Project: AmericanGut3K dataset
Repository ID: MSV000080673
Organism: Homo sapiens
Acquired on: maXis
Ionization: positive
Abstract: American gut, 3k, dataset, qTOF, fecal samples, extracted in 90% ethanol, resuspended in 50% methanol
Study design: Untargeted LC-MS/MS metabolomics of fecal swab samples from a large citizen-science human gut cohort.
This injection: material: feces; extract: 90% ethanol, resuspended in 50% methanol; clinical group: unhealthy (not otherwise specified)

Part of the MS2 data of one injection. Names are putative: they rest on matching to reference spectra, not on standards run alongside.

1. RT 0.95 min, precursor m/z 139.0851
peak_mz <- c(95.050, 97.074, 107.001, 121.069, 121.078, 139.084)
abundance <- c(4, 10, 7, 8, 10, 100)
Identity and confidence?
Unassigned.

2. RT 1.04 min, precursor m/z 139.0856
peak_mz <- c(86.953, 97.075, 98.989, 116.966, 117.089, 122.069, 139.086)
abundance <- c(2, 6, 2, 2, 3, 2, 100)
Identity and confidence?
Unknown.

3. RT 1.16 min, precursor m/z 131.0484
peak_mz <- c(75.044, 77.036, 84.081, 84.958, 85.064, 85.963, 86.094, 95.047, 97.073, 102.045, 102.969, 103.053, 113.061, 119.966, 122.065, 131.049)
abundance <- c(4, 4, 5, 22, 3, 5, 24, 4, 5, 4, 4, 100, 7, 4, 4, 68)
annotation <- c(NA, NA, NA, NA, NA, NA, NA, NA, NA, NA, NA, "C8H7+ (loss of CO)", NA, NA, NA, "C9H7O+ precursor")
Best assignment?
Composition C9H7O+; not identified further. (p = 1.00).
Chance of each structure for C9H8O2 [M+H-H2O]+: Cinnamic acid, O=C(O)C=Cc1ccccc1 0.30; not listed 0.70

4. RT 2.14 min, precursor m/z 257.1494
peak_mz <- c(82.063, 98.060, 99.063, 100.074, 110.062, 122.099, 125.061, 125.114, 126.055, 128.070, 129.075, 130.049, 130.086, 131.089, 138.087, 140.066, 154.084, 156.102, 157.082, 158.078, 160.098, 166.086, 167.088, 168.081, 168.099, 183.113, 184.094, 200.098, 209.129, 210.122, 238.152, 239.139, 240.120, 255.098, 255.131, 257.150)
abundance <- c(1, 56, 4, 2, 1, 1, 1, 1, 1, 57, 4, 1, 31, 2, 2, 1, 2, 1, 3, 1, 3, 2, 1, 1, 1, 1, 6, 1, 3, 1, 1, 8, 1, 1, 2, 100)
annotation <- c(NA, "C5H8NO+", NA, NA, NA, NA, NA, NA, NA, "C6H10NO2+", NA, NA, "C6H12NO2+", NA, NA, NA, NA, NA, NA, NA, NA, NA, NA, NA, NA, NA, NA, NA, NA, NA, NA, NA, NA, NA, NA, "C12H21N2O4+ precursor")
Annotation?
Composition C12H21N2O4+; not identified further. (p = 0.97)

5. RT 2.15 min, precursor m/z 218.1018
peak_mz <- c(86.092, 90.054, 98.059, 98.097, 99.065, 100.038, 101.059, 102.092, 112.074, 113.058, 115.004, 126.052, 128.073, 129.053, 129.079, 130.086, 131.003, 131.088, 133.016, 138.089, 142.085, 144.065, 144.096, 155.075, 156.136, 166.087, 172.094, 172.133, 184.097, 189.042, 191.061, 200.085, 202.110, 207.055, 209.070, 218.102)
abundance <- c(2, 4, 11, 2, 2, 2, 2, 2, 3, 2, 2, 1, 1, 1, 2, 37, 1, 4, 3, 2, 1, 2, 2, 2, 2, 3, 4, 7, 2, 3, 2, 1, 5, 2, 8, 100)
annotation <- c(NA, "C3H8NO2+", "C5H8NO+", NA, NA, NA, "C5H9O2+", NA, NA, NA, NA, NA, NA, NA, NA, "C6H12NO2+ (loss of C3H4O3)", NA, NA, NA, NA, NA, "C6H10NO3+ (loss of C3H6O2)", NA, NA, NA, NA, NA, NA, NA, NA, NA, NA, NA, NA, NA, "C9H16NO5+ precursor")
Identity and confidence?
Composition C9H16NO5+; not identified further. Likely class: Carboxylic acids and derivatives. (p = 0.95)

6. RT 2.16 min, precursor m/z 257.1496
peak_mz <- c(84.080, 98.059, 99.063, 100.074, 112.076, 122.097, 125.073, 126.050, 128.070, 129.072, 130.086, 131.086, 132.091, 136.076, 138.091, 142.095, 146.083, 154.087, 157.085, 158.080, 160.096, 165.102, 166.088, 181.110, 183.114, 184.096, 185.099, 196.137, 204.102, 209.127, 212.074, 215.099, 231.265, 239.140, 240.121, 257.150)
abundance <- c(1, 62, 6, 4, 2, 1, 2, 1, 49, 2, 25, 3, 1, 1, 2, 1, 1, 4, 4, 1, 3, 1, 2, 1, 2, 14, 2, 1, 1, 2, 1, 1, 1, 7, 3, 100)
annotation <- c(NA, "C5H8NO+", NA, NA, NA, NA, NA, NA, "C6H10NO2+", NA, "C6H12NO2+", "C10H11+", NA, NA, NA, NA, NA, NA, "C8H13O3+", NA, "C7H14NO3+ (loss of C5H7NO)", NA, NA, NA, NA, "C9H14NO3+ (loss of C3H7NO)", NA, NA, NA, NA, NA, NA, NA, NA, "C12H18NO4+ (loss of NH3)", "C12H21N2O4+ precursor")
Best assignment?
Composition C12H21N2O4+; not identified further. (p = 0.97)

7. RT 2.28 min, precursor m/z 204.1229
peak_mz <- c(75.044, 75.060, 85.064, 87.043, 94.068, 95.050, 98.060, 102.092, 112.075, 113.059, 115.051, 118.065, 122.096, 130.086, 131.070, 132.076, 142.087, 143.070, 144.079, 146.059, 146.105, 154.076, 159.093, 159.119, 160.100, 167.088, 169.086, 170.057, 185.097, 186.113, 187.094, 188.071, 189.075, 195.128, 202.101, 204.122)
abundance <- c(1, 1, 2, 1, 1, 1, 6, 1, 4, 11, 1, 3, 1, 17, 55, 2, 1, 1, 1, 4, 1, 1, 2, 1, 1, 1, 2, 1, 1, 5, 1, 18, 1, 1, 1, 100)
annotation <- c(NA, NA, NA, NA, NA, NA, "C5H8NO+", NA, "C6H10NO+ (loss of C3H8O3)", "C6H9O2+ (loss of C3H9NO2)", NA, "C8H8N+ (loss of CH10O4)", NA, "C6H12NO2+ (loss of C3H6O2)", "C6H11O3+ (loss of C3H7NO)", NA, NA, NA, NA, NA, NA, NA, NA, NA, NA, NA, NA, NA, NA, "C9H16NO3+ (loss of H2O)", NA, NA, NA, NA, NA, "C9H18NO4+ precursor")
Best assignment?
Composition C9H18NO4+; not identified further. (p = 0.98)

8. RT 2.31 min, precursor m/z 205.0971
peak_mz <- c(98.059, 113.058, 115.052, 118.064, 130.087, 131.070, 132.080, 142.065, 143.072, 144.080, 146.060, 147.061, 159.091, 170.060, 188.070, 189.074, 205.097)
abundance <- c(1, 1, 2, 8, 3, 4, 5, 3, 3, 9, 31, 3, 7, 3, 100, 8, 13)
annotation <- c(NA, NA, NA, "C8H8N+ (loss of C3H5NO2)", NA, NA, "C9H10N+ (loss of C2H3NO2)", "C10H8N+ (loss of CH5NO2)", NA, "C10H10N+ (loss of CH3NO2)", "C9H8NO+ (loss of C2H5NO)", NA, "C10H11N2+ (loss of CH2O2)", "C11H8NO+ (loss of H2O + NH3)", "C11H10NO2+ (loss of NH3)", NA, "C11H13N2O2+ precursor")
Identity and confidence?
Putatively Tryptophan (C11H12N2O2, [M+H]+): c12ccccc1[nH]cc2CC(N)C(=O)O Could also be O=C(O)CNCc1c[nH]c2ccccc12. Belongs to Indoles and derivatives.

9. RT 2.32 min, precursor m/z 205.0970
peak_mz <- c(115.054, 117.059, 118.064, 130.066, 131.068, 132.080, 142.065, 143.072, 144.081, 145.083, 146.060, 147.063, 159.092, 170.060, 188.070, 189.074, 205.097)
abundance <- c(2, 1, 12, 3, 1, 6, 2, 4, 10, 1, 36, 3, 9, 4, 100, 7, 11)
annotation <- c("C9H7+ (loss of C2H6N2O2)", NA, "C8H8N+ (loss of C3H5NO2)", NA, NA, "C9H10N+ (loss of C2H3NO2)", "C10H8N+ (loss of CH5NO2)", NA, "C10H10N+ (loss of CH3NO2)", NA, "C9H8NO+ (loss of C2H5NO)", NA, "C10H11N2+ (loss of CH2O2)", "C11H8NO+ (loss of H2O + NH3)", "C11H10NO2+ (loss of NH3)", NA, "C11H13N2O2+ precursor")
What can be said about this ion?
Tryptophan, C11H12N2O2, [M+H]+, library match (level 2). SMILES [nH]1cc(CC(N)C(=O)O)c2ccccc12 The spectrum does not separate it from O=C(O)CNCc1c[nH]c2ccccc12. Compound class: Organoheterocyclic compounds > Indoles and derivatives.

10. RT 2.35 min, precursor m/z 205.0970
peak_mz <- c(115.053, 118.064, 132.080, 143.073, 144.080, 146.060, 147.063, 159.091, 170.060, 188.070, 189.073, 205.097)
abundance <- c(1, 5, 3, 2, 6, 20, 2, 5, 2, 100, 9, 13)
annotation <- c(NA, "C8H8N+ (loss of C3H5NO2)", "C9H10N+ (loss of C2H3NO2)", NA, "C10H10N+ (loss of CH3NO2)", "C9H8NO+ (loss of C2H5NO)", NA, "C10H11N2+ (loss of CH2O2)", "C11H8NO+ (loss of H2O + NH3)", "C11H10NO2+ (loss of NH3)", NA, "C11H13N2O2+ precursor")
Identity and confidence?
Level 2: Tryptophan | C11H12N2O2 | [M+H]+ | NC(Cc1c[nH]c2ccccc12)C(=O)O The isomer O=C(O)CNCc1c[nH]c2ccccc12 fits about as well. Compound class: Indoles and derivatives.

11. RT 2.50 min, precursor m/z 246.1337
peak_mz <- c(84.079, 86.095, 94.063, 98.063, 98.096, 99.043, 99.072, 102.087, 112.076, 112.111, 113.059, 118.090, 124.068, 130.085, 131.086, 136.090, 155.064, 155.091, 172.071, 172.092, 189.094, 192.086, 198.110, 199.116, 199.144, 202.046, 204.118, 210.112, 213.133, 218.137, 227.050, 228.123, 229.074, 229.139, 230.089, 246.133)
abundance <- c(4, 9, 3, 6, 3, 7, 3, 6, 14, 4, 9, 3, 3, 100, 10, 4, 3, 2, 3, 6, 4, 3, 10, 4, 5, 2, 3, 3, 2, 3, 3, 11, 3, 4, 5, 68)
annotation <- c(NA, "C5H12N+", NA, NA, NA, "C5H7O2+", NA, NA, "C6H10NO+", "C7H14N+", "C6H9O2+", NA, NA, "C6H12NO2+", NA, NA, NA, NA, NA, NA, NA, NA, NA, NA, NA, NA, NA, NA, NA, NA, NA, "C11H18NO4+ (loss of H2O)", NA, NA, NA, "C11H20NO5+ precursor")
Best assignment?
Composition C11H20NO5+; not identified further. Likely class: Carboxylic acids and derivatives. (p = 0.94)

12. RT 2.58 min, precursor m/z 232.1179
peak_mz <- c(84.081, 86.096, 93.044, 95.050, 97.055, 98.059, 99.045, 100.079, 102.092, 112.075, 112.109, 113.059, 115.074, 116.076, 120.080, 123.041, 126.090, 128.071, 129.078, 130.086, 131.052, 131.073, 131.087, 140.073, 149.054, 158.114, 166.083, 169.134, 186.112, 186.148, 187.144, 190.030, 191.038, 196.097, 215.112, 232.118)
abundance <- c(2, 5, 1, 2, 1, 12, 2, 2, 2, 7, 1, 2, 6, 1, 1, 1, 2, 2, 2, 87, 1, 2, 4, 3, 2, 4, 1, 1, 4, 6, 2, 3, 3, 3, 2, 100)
annotation <- c(NA, "C5H12N+", NA, NA, NA, "C5H8NO+", NA, NA, NA, "C6H10NO+", NA, NA, NA, NA, NA, NA, NA, NA, NA, "C6H12NO2+", NA, NA, NA, NA, NA, NA, NA, NA, "C9H16NO3+ (loss of CH2O2)", NA, NA, NA, NA, NA, NA, "C10H18NO5+ precursor")
Annotation?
Composition C10H18NO5+; not identified further. Likely class: Carboxylic acids and derivatives. (p = 0.99)

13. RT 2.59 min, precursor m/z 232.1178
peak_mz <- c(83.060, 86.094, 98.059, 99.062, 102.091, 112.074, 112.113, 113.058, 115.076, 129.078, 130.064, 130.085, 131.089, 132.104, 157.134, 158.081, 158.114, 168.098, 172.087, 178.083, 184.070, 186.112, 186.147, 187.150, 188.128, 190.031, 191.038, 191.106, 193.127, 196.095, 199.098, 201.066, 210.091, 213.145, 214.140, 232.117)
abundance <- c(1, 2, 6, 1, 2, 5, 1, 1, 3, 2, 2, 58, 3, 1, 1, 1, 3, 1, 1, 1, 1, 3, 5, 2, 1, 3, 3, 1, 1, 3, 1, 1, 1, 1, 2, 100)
annotation <- c(NA, NA, "C5H8NO+", NA, NA, NA, NA, NA, "C6H11O2+", NA, NA, "C6H12NO2+", NA, NA, NA, NA, NA, NA, NA, NA, NA, "C9H16NO3+ (loss of CH2O2)", NA, NA, NA, NA, NA, NA, NA, "C10H14NO3+ (loss of 2 H2O)", NA, NA, NA, NA, NA, "C10H18NO5+ precursor")
What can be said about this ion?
Composition C10H18NO5+; not identified further. Likely class: Carboxylic acids and derivatives. (p = 0.99)

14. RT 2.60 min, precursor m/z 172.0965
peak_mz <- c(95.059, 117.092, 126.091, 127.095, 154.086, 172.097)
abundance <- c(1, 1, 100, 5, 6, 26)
annotation <- c(NA, NA, "C7H12NO+ (loss of CH2O2)", NA, "C8H12NO2+ (loss of H2O)", "C8H14NO3+ precursor")
Identity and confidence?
Composition C8H14NO3+; not identified further. Likely class: Carboxylic acids and derivatives. (p = 1.00)

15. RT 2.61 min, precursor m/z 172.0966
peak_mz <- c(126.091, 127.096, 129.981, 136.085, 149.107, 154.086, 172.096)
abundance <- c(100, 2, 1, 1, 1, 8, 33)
annotation <- c("C7H12NO+ (loss of CH2O2)", NA, NA, NA, NA, "C8H12NO2+ (loss of H2O)", "C8H14NO3+ precursor")
What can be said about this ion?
Composition C8H14NO3+; not identified further. Likely class: Carboxylic acids and derivatives. (p = 1.00)

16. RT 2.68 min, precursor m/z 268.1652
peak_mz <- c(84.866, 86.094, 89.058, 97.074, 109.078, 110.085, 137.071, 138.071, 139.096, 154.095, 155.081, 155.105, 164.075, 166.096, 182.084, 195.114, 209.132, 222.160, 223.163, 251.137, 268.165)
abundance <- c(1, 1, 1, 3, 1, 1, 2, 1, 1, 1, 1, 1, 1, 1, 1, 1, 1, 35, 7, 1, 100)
annotation <- c(NA, NA, NA, NA, NA, NA, "C7H9N2O+", NA, NA, NA, "C7H11N2O2+", NA, NA, "C8H12N3O+", NA, NA, NA, "C12H20N3O+ (loss of CH2O2)", NA, NA, "C13H22N3O3+ precursor")
Identity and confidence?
C13H22N3O3+; most likely C13H21N3O3 as [M+H]+. No structure assigned. Likely class: Carboxylic acids and derivatives. (p = 0.91)

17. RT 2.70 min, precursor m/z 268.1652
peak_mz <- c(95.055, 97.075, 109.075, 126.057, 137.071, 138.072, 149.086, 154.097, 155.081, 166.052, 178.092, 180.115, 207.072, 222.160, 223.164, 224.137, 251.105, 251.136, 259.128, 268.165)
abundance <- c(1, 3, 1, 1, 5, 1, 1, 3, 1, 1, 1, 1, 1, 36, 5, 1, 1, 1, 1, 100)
annotation <- c(NA, "C5H9N2+", NA, NA, "C7H9N2O+", NA, NA, "C7H12N3O+", NA, NA, NA, NA, NA, "C12H20N3O+ (loss of CH2O2)", NA, NA, NA, NA, NA, "C13H22N3O3+ precursor")
What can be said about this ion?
C13H22N3O3+; most likely C13H21N3O3 as [M+H]+. No structure assigned. Likely class: Carboxylic acids and derivatives. (p = 0.91)

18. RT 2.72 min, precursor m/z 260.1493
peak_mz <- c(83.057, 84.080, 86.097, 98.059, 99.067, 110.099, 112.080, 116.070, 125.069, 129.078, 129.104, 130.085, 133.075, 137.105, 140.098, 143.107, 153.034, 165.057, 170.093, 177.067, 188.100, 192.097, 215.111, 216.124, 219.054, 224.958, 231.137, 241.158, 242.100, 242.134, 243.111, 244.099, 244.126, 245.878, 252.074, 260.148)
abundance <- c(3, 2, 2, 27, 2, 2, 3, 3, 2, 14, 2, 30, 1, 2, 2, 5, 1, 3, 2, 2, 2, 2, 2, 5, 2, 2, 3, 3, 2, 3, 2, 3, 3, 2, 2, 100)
annotation <- c(NA, "C5H10N+", "C5H12N+", "C5H8NO+", NA, NA, NA, "C5H10NO2+", NA, NA, NA, "C6H12NO2+", NA, NA, NA, NA, NA, NA, NA, NA, NA, NA, NA, NA, NA, NA, NA, NA, NA, NA, NA, NA, NA, NA, NA, "C12H22NO5+ precursor")
Annotation?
C12H22NO5+; most likely C12H21NO5 as [M+H]+. No structure assigned. Likely class: Carboxylic acids and derivatives. (p = 0.90)
